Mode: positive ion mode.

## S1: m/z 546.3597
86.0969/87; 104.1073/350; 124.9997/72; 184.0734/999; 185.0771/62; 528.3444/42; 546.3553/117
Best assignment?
Fragments are those of a lysophosphatidylcholine. Mass fits LPC 20:3, C28H52NO7P, as [M+H]+. Retention time: 391 s.
Annotated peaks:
86.0969: C5H12N+
104.1073: C5H14NO+
124.9997: C2H6O4P+
528.3444: C28H51NO6P+ loss of H2O
546.3553: C28H53NO7P+ (precursor)

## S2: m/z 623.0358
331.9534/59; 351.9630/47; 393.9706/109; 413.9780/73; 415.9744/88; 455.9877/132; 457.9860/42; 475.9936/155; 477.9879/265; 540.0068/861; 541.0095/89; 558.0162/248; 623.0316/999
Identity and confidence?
Unassigned. Retention time: 275 s.

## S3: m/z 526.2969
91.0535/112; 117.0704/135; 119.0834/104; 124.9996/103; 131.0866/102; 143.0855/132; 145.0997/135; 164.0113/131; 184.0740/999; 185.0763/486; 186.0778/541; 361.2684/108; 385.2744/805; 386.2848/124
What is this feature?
The ion is C27H45NO7P+. Class: Glycerophospholipids. Confidence 0.99. Retention time: 371 s.
Annotated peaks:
91.0535: C7H7+
117.0704: C9H9+
124.9996: C2H6O4P+
131.0866: C10H11+
143.0855: C11H11+
164.0113: C4H7NO4P+
385.2744: C25H37O3+

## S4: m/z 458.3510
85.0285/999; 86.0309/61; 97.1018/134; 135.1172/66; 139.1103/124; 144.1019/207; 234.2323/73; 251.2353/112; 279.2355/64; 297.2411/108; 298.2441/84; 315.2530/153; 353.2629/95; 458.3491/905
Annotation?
CAR 18:1;O2, C25H47NO6, [M+H]+; acylcarnitine by its class-specific fragments. Retention time: 344 s.
Annotated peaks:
85.0285: C4H5O2+
97.1018: C7H13+
135.1172: C10H15+
144.1019: C7H14NO2+
315.2530: C18H35O4+
458.3491: C25H48NO6+ (precursor)

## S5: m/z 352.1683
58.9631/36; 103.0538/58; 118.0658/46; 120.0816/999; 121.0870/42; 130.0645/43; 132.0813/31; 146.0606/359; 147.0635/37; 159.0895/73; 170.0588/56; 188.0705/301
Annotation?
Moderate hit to H-phe-trp-oh, NC(Cc1ccccc1)C(=O)NC(Cc1c[nH]c2ccccc12)C(=O)O; C20H21N3O3 as [M+H]+. The formula is firmer than the structure. Belongs to Organic acids and derivatives > Carboxylic acids and derivatives. Retention time: 202 s.
Annotated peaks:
103.0538: C8H7+
120.0816: C8H10N+
130.0645: C9H8N+
146.0606: C9H8NO+
188.0705: C11H10NO2+

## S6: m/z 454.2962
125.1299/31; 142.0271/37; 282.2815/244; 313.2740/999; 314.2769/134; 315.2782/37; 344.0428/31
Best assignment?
Level 3: LPE 16:0 | C21H44NO7P | [M+H]+. Retention time: 384 s.
Annotated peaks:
313.2740: C19H37O3+

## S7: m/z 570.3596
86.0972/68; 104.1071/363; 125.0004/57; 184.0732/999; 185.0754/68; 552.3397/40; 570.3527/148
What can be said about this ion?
lysophosphatidylcholine; LPC 22:5; C30H52NO7P; [M+H]+. Retention time: 395 s.
Annotated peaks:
86.0972: C5H12N+
104.1071: C5H14NO+
125.0004: C2H6O4P+
570.3527: C30H53NO7P+ (precursor)

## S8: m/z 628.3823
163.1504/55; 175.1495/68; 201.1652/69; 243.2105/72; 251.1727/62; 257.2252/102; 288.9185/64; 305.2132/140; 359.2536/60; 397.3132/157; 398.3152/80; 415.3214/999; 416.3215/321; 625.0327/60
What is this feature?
No annotation. Retention time: 317 s.

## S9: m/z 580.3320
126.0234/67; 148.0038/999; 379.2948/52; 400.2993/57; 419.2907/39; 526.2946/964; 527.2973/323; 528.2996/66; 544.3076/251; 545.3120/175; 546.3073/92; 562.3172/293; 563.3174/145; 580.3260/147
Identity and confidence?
Level 3: related to the [M+Na]+ ion of (((3a,7a,14a)-3,7,14-trihydroxy-24-oxocholan-24-yl)amino)ethanesulfonic acid, CC(CCC(=O)NCCS(=O)(=O)O)C1CCC2(O)C3C(O)CC4CC(O)CCC4(C)C3CCC12C, with +C3H6 (+42.0470 Da). That gives C29H51NO7S ([M+Na]+). The scaffold is a hypothesis. Retention time: 300 s.
Annotated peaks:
562.3172: C29H49NNaO6S+ loss of H2O
580.3260: C29H51NNaO7S+ (precursor)

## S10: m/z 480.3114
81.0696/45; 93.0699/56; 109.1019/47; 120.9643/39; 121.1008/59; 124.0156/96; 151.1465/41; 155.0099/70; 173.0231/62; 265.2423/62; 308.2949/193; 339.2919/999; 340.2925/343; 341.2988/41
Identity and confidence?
LPE 18:1, C23H46NO7P, [M+H]+; lysophosphatidylethanolamine by its class-specific fragments. Double-bond position and branching are not determined. Retention time: 394 s.
Annotated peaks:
81.0696: C6H9+
93.0699: C7H9+
109.1019: C8H13+
121.1008: C9H13+
124.0156: C2H7NO3P+
155.0099: C3H8O5P+
308.2949: C20H38NO+

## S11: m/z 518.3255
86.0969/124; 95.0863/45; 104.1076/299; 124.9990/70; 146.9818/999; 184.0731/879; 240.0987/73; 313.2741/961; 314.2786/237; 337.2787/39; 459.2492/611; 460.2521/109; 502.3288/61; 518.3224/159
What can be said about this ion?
Level 3: C24H50NO7P | [M+Na]+ | LPC 16:0 or isomer. The spectrum gives chain length, not branching or attachment site. Class: lysophosphatidylcholine. Retention time: 381 s.
Annotated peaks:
86.0969: C5H12N+
95.0863: C7H11+
104.1076: C5H14NO+
146.9818: C2H5NaO4P+
313.2741: C19H37O3+
459.2492: C21H41NaO7P+ loss of C3H9N
518.3224: C24H50NNaO7P+ (precursor)

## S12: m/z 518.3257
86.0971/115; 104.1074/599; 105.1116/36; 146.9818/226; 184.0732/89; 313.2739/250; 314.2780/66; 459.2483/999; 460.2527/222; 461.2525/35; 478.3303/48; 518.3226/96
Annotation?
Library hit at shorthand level: LPC 16:0 | C24H50NO7P | [M+Na]+. (lysophosphatidylcholine). Retention time: 390 s.
Annotated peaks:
86.0971: C5H12N+
104.1074: C5H14NO+
146.9818: C2H5NaO4P+
313.2739: C19H37O3+
459.2483: C21H41NaO7P+ loss of C3H9N
518.3226: C24H50NNaO7P+ (precursor)

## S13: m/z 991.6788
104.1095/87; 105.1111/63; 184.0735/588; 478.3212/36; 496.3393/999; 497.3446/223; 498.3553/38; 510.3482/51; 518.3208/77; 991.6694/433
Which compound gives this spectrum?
The ion is C48H101N2O14P2+. Class: Glycerophospholipids. Confidence 0.98. Retention time: 382 s.
Annotated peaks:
510.3482: C25H54NO5P2+
991.6694: C48H101N2O14P2+ (precursor)

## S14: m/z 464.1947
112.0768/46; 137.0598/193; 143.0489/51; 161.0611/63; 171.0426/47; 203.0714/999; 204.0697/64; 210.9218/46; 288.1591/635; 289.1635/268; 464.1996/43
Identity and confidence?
Likely formula C23H29NO9 ([M+H]+, ion C23H30NO9+). Class: Organooxygen compounds. Confidence 0.97. Retention time: 241 s.
Possible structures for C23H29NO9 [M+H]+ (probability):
21% COc1cc(C=CC=CC(=O)N2CCCCC2)ccc1OC1OC(C(=O)O)C(O)C(O)C1O (in silico)
3% COc1ccc(C=CC=CC(=O)N2CCCCC2)cc1OC1OC(C(=O)O)C(O)C(O)C1O (in silico)
76% none of these
Annotated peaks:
112.0768: C6H10NO+
137.0598: C8H9O2+
143.0489: C10H7O+
203.0714: C12H11O3+
288.1591: C17H22NO3+

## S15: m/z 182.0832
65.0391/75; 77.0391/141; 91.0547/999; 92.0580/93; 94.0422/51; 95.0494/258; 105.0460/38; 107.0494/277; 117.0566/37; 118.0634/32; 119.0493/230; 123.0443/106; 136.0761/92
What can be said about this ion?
The ion is C9H12NO3+. Class: Carboxylic acids and derivatives. Confidence 1.00. Retention time: 19 s.
Annotated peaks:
65.0391: C5H5+
77.0391: C6H5+
91.0547: C7H7+ loss of C2H5NO3
95.0494: C6H7O+ loss of C3H5NO2
107.0494: C7H7O+ loss of C2H5NO2
119.0493: C8H7O+ loss of CH5NO2
123.0443: C7H7O2+ loss of C2H5NO
136.0761: C8H10NO+ loss of CH2O2

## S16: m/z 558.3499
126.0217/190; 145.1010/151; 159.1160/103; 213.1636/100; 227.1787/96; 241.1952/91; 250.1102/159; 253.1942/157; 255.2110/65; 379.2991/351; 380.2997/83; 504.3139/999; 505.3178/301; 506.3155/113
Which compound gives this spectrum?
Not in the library, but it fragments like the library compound (CC(CCC(=O)NCCS(=O)(=O)O)C1C(O)CC2C3C(O)CC4CC(O)CCC4(C)C3CCC21C) offset by +42.0470 = +C3H6. Formula C29H51NO7S, [M+H]+. The formula is firmer than the structure. Retention time: 301 s.
Annotated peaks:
126.0217: C2H8NO3S+
145.1010: C11H13+
213.1636: C16H21+
241.1952: C18H25+
250.1102: C10H20NO4S+
255.2110: C19H27+
379.2991: C27H39O+
504.3139: C29H46NO4S+ loss of 3 H2O

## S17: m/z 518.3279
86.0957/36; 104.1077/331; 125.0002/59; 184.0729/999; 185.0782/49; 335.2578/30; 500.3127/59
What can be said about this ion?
lysophosphatidylcholine; LPC 18:3; C26H48NO7P; [M+H]+. Retention time: 361 s.
Annotated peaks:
104.1077: C5H14NO+
125.0002: C2H6O4P+
500.3127: C26H47NO6P+ loss of H2O

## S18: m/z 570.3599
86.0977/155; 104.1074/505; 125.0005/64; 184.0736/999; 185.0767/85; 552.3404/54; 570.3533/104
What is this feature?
Fragments are those of a lysophosphatidylcholine. Mass fits LPC 22:5, C30H52NO7P, as [M+H]+. Retention time: 396 s.
Annotated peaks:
104.1074: C5H14NO+
125.0005: C2H6O4P+
570.3533: C30H53NO7P+ (precursor)

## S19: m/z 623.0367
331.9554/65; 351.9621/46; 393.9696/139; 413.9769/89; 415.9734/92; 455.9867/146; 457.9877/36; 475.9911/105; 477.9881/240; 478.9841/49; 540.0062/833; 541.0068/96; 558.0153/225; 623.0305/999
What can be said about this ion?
Not annotated. Retention time: 130 s.

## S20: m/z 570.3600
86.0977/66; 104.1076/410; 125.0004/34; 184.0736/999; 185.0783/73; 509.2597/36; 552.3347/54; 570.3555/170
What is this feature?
lysophosphatidylcholine; LPC 22:5; C30H52NO7P; [M+H]+. Retention time: 394 s.
Annotated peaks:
104.1076: C5H14NO+
570.3555: C30H53NO7P+ (precursor)

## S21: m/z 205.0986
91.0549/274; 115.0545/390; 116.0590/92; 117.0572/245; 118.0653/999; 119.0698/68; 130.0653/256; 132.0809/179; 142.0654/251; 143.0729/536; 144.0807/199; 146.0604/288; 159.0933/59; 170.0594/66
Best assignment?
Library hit: Tryptophan; C11H12N2O2; [M+H]+; NC(Cc1c[nH]c2ccccc12)C(=O)O. (Organoheterocyclic compounds > Indoles and derivatives). Retention time: 56 s.
Annotated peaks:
91.0549: C7H7+
115.0545: C9H7+ loss of C2H6N2O2
117.0572: C8H7N+•
118.0653: C8H8N+ from *c1c[nH]c2ccccc12
130.0653: C9H8N+ indolylmethyl (quinolinium)
132.0809: C9H10N+ from *Cc1c[nH]c2ccccc12
142.0654: C10H8N+ loss of CH5NO2
143.0729: C10H9N+•
144.0807: C10H10N+ loss of CH3NO2
146.0604: C9H8NO+ loss of C2H5NO
170.0594: C11H8NO+ loss of H2O + NH3

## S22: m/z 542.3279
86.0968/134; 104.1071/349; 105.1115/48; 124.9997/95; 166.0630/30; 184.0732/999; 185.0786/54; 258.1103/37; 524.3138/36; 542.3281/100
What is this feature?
LPC 20:5, C28H48NO7P, [M+H]+; lysophosphatidylcholine by its class-specific fragments. Retention time: 360 s.
Annotated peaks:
86.0968: C5H12N+
104.1071: C5H14NO+
124.9997: C2H6O4P+
542.3281: C28H49NO7P+ (precursor)

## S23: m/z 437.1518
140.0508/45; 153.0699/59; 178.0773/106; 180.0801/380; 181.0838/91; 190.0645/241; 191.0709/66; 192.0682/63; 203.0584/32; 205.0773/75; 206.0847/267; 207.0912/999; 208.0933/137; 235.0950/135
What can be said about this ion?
Losartan carboxylic acid, CCCCc1nc(Cl)c(C(=O)O)n1Cc1ccc(-c2ccccc2-c2nn[nH]n2)cc1; C22H21ClN6O2, [M+H]+. No standard was run. Class: Benzene and substituted derivatives. Confidence 0.98. Retention time: 311 s.
Possible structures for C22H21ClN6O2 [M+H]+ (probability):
98% Losartan carboxylic acid, CCCCc1nc(Cl)c(C(=O)O)n1Cc1ccc(-c2ccccc2-c2nn[nH]n2)cc1
2% none of these
Annotated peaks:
153.0699: C12H9+
178.0773: C14H10+•
180.0801: C13H10N+
206.0847: C14H10N2+•
207.0912: C14H11N2+
235.0950: C9H11N6O2+

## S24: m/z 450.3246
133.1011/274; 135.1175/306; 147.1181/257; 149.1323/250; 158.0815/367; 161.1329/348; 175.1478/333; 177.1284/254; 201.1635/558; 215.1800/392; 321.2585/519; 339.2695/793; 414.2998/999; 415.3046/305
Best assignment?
[M+H]+ of Glycoursodeoxycholic acid (C26H43NO5); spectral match. CC(CCC(=O)NCC(=O)O)C1CCC2C3C(O)CC4CC(O)CCC4(C)C3CCC12C Alternative with the same formula: glycodeoxycholic acid (CC(CCC(=O)NCC(=O)O)C1CCC2C3CCC4CC(O)CCC4(C)C3CC(O)C12C). Compound class: Steroids and steroid derivatives. Retention time: 318 s.
Annotated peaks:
133.1011: C10H13+
135.1175: C10H15+
149.1323: C11H17+
158.0815: C7H12NO3+
161.1329: C12H17+
175.1478: C13H19+
177.1284: C12H17O+
201.1635: C15H21+
215.1800: C16H23+
321.2585: C24H33+
339.2695: C24H35O+
414.2998: C26H40NO3+ loss of 2 H2O

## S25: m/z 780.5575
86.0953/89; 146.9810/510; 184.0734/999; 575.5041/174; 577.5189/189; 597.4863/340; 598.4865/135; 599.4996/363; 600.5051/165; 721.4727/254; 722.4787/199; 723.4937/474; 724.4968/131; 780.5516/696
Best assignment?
The ion is C42H80NNaO8P+. Class: Glycerophospholipids. Confidence 0.98. Retention time: 412 s.
Annotated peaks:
599.4996: C37H68NaO4+
723.4937: C39H73NaO8P+ loss of C3H7N
780.5516: C42H80NNaO8P+ (precursor)

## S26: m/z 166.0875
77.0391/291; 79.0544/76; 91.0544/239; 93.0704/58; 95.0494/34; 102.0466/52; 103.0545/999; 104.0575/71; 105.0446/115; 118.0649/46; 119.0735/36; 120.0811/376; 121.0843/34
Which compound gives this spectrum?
[M+H]+ of Phenylalanine (C9H11NO2); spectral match. C(c1ccccc1)C(N)C(=O)O. Compound class: Organic acids and derivatives / Carboxylic acids and derivatives. Retention time: 33 s.
Annotated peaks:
77.0391: C6H5+ phenyl
79.0544: C6H7+ from *c1ccccc1
91.0544: C7H7+ benzyl/tropylium
93.0704: C7H9+ from *Cc1ccccc1
103.0545: C8H7+ loss of CH5NO2
118.0649: C8H8N+ loss of CH4O2
120.0811: C8H10N+ phenylalanine immonium

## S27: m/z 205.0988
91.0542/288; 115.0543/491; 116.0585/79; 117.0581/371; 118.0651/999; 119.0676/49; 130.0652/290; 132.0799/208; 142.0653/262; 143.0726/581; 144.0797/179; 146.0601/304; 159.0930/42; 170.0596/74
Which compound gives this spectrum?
Tryptophan, C11H12N2O2, [M+H]+, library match (level 2). SMILES NC(Cc1c[nH]c2ccccc12)C(=O)O. (Organoheterocyclic compounds / Indoles and derivatives). Retention time: 58 s.
Annotated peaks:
91.0542: C7H7+
115.0543: C9H7+ loss of C2H6N2O2
117.0581: C8H7N+•
118.0651: C8H8N+ from *c1c[nH]c2ccccc12
130.0652: C9H8N+ indolylmethyl (quinolinium)
142.0653: C10H8N+ loss of CH5NO2
143.0726: C10H9N+•
146.0601: C9H8NO+ loss of C2H5NO
170.0596: C11H8NO+ loss of H2O + NH3

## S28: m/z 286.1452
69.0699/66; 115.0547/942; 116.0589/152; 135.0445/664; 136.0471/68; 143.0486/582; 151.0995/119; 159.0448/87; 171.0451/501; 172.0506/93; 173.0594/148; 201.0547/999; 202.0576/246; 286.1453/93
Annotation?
Putatively Piperine (C17H19NO3, [M+H]+): O=C(C=CC=Cc1ccc2c(c1)OCO2)N1CCCCC1. Class: Alkaloids and derivatives. Retention time: 331 s.
Annotated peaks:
69.0699: C5H9+
115.0547: C9H7+
135.0445: C8H7O2+
143.0486: C10H7O+
151.0995: C9H13NO+•
159.0448: C10H7O2+
171.0451: C11H7O2+
173.0594: C11H9O2+ from *C=CC=Cc1ccc2c(c1)OCO2
201.0547: C12H9O3+ from *C(=O)C=CC=Cc1ccc2c(c1)OCO2
286.1453: C17H20NO3+ (precursor)

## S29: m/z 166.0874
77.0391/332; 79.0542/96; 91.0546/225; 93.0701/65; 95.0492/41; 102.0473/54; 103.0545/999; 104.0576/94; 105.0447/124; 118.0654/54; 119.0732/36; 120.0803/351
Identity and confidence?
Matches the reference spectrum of Phenylalanine. Formula C9H11NO2, ion [M+H]+, structure NC(Cc1ccccc1)C(=O)O. Belongs to Organic acids and derivatives > Carboxylic acids and derivatives. Retention time: 30 s.
Annotated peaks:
77.0391: C6H5+ phenyl
79.0542: C6H7+ from *c1ccccc1
91.0546: C7H7+ benzyl/tropylium
93.0701: C7H9+ from *Cc1ccccc1
103.0545: C8H7+ loss of CH5NO2
118.0654: C8H8N+ loss of CH4O2
120.0803: C8H10N+ phenylalanine immonium

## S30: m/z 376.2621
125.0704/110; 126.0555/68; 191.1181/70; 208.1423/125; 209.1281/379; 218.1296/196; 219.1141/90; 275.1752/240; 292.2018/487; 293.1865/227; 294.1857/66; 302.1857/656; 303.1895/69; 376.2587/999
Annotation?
The ion is C21H34N3O3+. Class: Benzene and substituted derivatives. Confidence 0.94. Retention time: 334 s.
Annotated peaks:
125.0704: C6H9N2O+
126.0555: C6H8NO2+
191.1181: C11H15N2O+
209.1281: C11H17N2O2+
218.1296: C12H16N3O+
219.1141: C12H15N2O2+
275.1752: C16H23N2O2+
292.2018: C16H26N3O2+ loss of C5H8O
293.1865: C16H25N2O3+ loss of C5H9N
294.1857: C20H24NO+ loss of CH10N2O2
302.1857: C17H24N3O2+ loss of C4H10O
376.2587: C21H34N3O3+ (precursor)

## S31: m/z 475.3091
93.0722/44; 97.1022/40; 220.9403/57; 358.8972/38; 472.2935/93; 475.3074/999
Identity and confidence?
Unknown. Retention time: 405 s.

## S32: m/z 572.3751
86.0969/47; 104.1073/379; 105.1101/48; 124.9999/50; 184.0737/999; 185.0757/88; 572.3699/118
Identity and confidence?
Level 3: LPC 22:4 | C30H54NO7P | [M+H]+. Retention time: 405 s.
Annotated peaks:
86.0969: C5H12N+
104.1073: C5H14NO+
124.9999: C2H6O4P+
572.3699: C30H55NO7P+ (precursor)

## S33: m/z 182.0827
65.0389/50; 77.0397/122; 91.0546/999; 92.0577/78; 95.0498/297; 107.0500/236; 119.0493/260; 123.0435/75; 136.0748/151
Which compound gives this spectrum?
[M+H]+, C9H11NO3, NC(Cc1ccc(O)cc1)C(=O)O, Tyrosine [level 2]. Class: Organic acids and derivatives / Carboxylic acids and derivatives. Retention time: 22 s.
Annotated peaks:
65.0389: C5H5+
77.0397: C6H5+ phenyl
91.0546: C7H7+ benzyl/tropylium
95.0498: C6H7O+ from *c1ccc(O)cc1
107.0500: C7H7O+ hydroxybenzyl
119.0493: C8H7O+ loss of CH5NO2
123.0435: C7H7O2+ loss of C2H5NO

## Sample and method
Organism or sample type: Homo sapiens
Acquired on: maXis
Clinical group: inflammatory bowel disease
Material: blood serum
Project: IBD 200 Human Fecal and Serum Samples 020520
